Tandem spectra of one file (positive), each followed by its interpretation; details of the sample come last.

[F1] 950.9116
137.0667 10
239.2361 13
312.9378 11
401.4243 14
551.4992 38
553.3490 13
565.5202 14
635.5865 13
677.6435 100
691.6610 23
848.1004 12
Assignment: Likely formula C60H116O6 ([M+NH4]+, ion C60H120NO6+). Class: Glycerolipids.
Fragment ions: m/z 691.6610 C45H87O4+ | m/z 677.6435 C44H85O4+ | m/z 565.5202 C36H69O4+ | m/z 239.2361 C16H31O+

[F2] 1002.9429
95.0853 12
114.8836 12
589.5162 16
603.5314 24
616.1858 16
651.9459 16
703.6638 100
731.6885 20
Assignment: [M+NH4]+ of TG 61:2, C64H120O6 (rule-based lipid annotation).
Fragment ions: m/z 731.6885 C48H91O4+ | m/z 703.6638 C46H87O4+ | m/z 95.0853 C7H11+

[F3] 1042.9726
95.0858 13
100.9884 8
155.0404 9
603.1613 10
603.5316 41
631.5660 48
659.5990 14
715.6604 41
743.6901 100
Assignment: Likely formula C67H124O6 ([M+NH4]+, ion C67H128NO6+). Class: Glycerolipids.
Fragment ions: m/z 743.6901 C49H91O4+ | m/z 715.6604 C47H87O4+ | m/z 659.5990 C43H79O4+ | m/z 631.5660 C41H75O4+ | m/z 95.0858 C7H11+

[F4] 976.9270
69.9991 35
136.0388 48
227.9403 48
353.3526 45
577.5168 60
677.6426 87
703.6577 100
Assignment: Ion formula C62H122NO6+; adduct and structure open. Class: Glycerolipids.
Fragment ions: m/z 703.6577 C46H87O4+ | m/z 677.6426 C44H85O4+ | m/z 577.5168 C37H69O4+

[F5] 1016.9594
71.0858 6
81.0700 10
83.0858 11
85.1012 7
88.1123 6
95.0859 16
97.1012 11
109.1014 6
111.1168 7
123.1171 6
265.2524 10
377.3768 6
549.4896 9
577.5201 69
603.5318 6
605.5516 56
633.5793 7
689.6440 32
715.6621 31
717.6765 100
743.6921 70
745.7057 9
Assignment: Level 3: TG 62:2 | C65H122O6 | [M+NH4]+.
Fragment ions: m/z 745.7057 C49H93O4+ | m/z 743.6921 C49H91O4+ | m/z 717.6765 C47H89O4+ | m/z 715.6621 C47H87O4+ | m/z 689.6440 C45H85O4+ | m/z 633.5793 C41H77O4+ | m/z 605.5516 C39H73O4+ | m/z 577.5201 C37H69O4+ | m/z 377.3768 C26H49O+ | m/z 265.2524 C18H33O+ | m/z 123.1171 C9H15+ | m/z 111.1168 C8H15+ | m/z 109.1014 C8H13+ | m/z 97.1012 C7H13+ | m/z 95.0859 C7H11+ | m/z 88.1123 C5H14N+ | m/z 85.1012 C6H13+ | m/z 83.0858 C6H11+ | m/z 81.0700 C6H9+ | m/z 71.0858 C5H11+

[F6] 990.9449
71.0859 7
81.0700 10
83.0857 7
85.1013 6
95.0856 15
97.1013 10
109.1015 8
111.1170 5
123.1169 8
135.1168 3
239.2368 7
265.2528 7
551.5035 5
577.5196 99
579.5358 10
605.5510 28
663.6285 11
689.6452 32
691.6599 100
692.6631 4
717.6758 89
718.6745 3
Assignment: [M+NH4]+ of TG 60:1, C63H120O6 (rule-based lipid annotation).
Fragment ions: m/z 717.6758 C47H89O4+ | m/z 691.6599 C45H87O4+ | m/z 689.6452 C45H85O4+ | m/z 663.6285 C43H83O4+ | m/z 605.5510 C39H73O4+ | m/z 579.5358 C37H71O4+ | m/z 577.5196 C37H69O4+ | m/z 551.5035 C35H67O4+ | m/z 265.2528 C18H33O+ | m/z 239.2368 C16H31O+ | m/z 123.1169 C9H15+ | m/z 111.1170 C8H15+ | m/z 109.1015 C8H13+ | m/z 97.1013 C7H13+ | m/z 95.0856 C7H11+ | m/z 85.1013 C6H13+ | m/z 83.0857 C6H11+ | m/z 81.0700 C6H9+ | m/z 71.0859 C5H11+

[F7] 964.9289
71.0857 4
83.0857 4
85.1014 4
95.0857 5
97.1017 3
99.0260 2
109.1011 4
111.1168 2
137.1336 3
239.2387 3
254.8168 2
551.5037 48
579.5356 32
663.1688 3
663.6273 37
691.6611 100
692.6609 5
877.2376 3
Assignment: triacylglycerol; TG 58:0; C61H118O6; [M+NH4]+.
Fragment ions: m/z 691.6611 C45H87O4+ | m/z 663.6273 C43H83O4+ | m/z 579.5356 C37H71O4+ | m/z 551.5037 C35H67O4+ | m/z 109.1011 C8H13+ | m/z 95.0857 C7H11+ | m/z 85.1014 C6H13+ | m/z 83.0857 C6H11+

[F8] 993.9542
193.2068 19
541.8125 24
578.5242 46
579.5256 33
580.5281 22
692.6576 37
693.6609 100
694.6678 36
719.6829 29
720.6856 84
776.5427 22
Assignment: Ion formula C62H125N2O6+; adduct and structure open. This ion alone may not settle the call.
Fragment ions: m/z 720.6856 C46H90NO4+ | m/z 692.6576 C44H86NO4+ | m/z 580.5281 C36H70NO4+

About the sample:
Source: Homo sapiens
Instrument: Thermo Q Exactive Orbitrap
Preparation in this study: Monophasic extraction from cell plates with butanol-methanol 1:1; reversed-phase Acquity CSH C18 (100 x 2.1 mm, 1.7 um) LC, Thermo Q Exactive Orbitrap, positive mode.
Run details: genotype: wild type control; extract: butanol-methanol 1:1; strain: 22Rv1; material: prostate cancer cells; condition: 22rv1_CTL
Study: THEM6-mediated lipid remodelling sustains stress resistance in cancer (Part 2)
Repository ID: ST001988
